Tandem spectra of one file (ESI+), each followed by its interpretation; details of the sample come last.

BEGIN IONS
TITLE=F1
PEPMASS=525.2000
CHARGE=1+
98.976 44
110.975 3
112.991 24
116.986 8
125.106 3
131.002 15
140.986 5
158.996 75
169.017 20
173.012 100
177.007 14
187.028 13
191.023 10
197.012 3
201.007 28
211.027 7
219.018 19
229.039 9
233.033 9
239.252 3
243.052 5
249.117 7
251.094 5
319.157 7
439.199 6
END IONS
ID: Not annotated. Retention 272 s.

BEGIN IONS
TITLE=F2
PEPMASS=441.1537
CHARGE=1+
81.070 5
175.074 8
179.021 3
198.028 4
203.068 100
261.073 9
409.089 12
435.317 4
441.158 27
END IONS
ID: Unknown. Retention 273 s.

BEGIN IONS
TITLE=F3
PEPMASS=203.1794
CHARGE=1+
79.055 10 C6H7+ loss of C9H16
81.070 65 C6H9+ loss of C9H14
83.086 7 C6H11+ loss of C9H12
91.055 14 C7H7+ loss of C8H16
93.070 27 C7H9+ loss of C8H14
95.086 58 C7H11+ loss of C8H12
97.101 3
105.070 75 C8H9+ loss of C7H14
107.086 38 C8H11+ loss of C7H12
109.101 52 C8H13+ loss of C7H10
117.070 3
119.086 86 C9H11+ loss of C6H12
121.101 28 C9H13+ loss of C6H10
123.117 37 C9H15+ loss of C6H8
131.086 3
133.101 60 C10H13+ loss of C5H10
135.117 13 C10H15+ loss of C5H8
145.101 7 C11H13+ loss of C4H10
147.117 100 C11H15+ loss of C4H8
148.125 4
159.117 4
160.124 5
161.132 36 C12H17+ loss of C3H6
175.148 9 C13H19+ loss of C2H4
203.179 94 precursor
END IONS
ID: The ion is C15H23+. Estimated probability 1.00. Retention 271 s.

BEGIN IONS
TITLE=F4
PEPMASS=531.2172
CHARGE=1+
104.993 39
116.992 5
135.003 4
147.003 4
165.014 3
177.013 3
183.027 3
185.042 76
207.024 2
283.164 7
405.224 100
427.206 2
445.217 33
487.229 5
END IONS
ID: Unassigned. Retention 271 s.

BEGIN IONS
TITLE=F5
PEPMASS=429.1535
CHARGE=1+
91.055 3
103.054 2
119.086 4 C9H11+
131.049 7 C9H7O+
147.045 4 C9H7O2+
159.044 40 C10H7O2+
161.060 8 C10H9O2+
175.039 20 C10H7O3+
189.054 34 C11H9O3+
190.062 71 C11H10O3+•
191.070 100 C11H11O3+
193.049 2
193.085 2
205.049 3
207.065 7 C11H11O4+
217.047 7
221.080 9 C12H13O4+
249.072 2
249.092 2
277.086 5 C18H13O3+ loss of C5H12O5
287.070 4
305.081 4
309.112 2
319.097 7 C20H15O4+ loss of C3H10O4
333.076 3
337.107 6 C20H17O5+ loss of C3H8O3
347.092 11 C21H15O5+ loss of C2H10O3
351.122 2
365.102 20 C21H17O6+ loss of C2H8O2
379.118 6 C22H19O6+ loss of CH6O2
397.128 11 C22H21O7+ loss of CH4O
411.140 2
END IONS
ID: C23H25O8+; most likely C23H24O8 as [M+H]+. No structure assigned. Estimated probability 0.87. Retention 275 s.
Possible structures for C23H24O8 [M+H]+ (probability): COC(=O)C=Cc1ccc(OCOc2ccc(C=CC(=O)OC)cc2OC)c(OC)c1 18%; COC(=O)C=Cc1cc(OC)c2c(c1)C(C(=O)OC)C(c1ccc(OC)c(OC)c1)O2 7%; not listed 75%

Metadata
Source: Stachytarpheta cayennensis
MS platform: Q Exactive
Latitude and longitude as deposited: 21.64 N, 158.06 W
Material: plant
Method: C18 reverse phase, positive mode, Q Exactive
Extract: methanol-water (4:1)
Dataset: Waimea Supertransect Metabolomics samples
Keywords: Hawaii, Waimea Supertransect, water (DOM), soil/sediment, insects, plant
